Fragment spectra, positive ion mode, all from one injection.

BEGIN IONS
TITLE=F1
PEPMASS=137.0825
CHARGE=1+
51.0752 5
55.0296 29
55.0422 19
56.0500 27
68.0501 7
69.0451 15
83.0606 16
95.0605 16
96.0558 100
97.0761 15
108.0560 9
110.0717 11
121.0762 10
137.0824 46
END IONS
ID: Ion formula C6H9N4+; adduct and structure open. Eluted at 9.9 min.
Assigned peaks: 137.0824 C6H9N4+ (precursor); 110.0717 C5H8N3+ (loss of HCN); 108.0560 C5H6N3+ (loss of CH3N); 97.0761 C5H9N2+ (loss of CN2); 96.0558 C4H6N3+ (loss of C2H3N); 95.0605 C5H7N2+ (loss of CH2N2); 83.0606 C4H7N2+ (loss of C2H2N2); 69.0451 C3H5N2+ (loss of C3H4N2); 68.0501 C4H6N+ (loss of C2H3N3); 56.0500 C3H6N+ (loss of C3H3N3); 55.0296 C2H3N2+ (loss of C4H6N2)

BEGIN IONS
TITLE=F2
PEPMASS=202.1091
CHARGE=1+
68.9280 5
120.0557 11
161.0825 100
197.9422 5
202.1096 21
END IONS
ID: Ion formula C10H12N5+; adduct and structure open. Eluted at 9.8 min.
Assigned peaks: 202.1096 C10H12N5+ (precursor); 161.0825 C8H9N4+ (loss of C2H3N); 120.0557 C6H6N3+ (loss of C4H6N2)

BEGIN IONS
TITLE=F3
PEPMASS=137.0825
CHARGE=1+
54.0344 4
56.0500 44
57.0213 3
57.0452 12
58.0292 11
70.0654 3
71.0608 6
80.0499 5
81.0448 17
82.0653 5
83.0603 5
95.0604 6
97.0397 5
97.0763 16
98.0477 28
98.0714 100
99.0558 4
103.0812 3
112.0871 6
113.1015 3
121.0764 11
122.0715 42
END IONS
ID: Ion formula C6H9N4+; adduct and structure open. Eluted at 9.9 min.
Assigned peaks: 98.0714 C4H8N3+ (loss of C2HN); 97.0763 C5H9N2+ (loss of CN2); 95.0604 C5H7N2+ (loss of CH2N2); 83.0603 C4H7N2+ (loss of C2H2N2); 82.0653 C5H8N+ (loss of CHN3); 81.0448 C4H5N2+ (loss of C2H4N2); 80.0499 C5H6N+ (loss of CH3N3); 71.0608 C3H7N2+ (loss of C3H2N2); 57.0452 C2H5N2+ (loss of C4H4N2); 56.0500 C3H6N+ (loss of C3H3N3)

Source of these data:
Species: Homo sapiens
MS platform: Q Exactive
Study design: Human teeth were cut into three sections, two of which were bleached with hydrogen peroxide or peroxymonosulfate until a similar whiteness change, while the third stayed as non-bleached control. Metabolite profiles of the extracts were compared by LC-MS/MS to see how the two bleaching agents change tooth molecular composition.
Treatment: hydrogen peroxide bleaching
Method: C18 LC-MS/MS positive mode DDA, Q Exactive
Material: tooth crown (enamel and dentin)
Study: phase 3 300 human teeth samples
Tags: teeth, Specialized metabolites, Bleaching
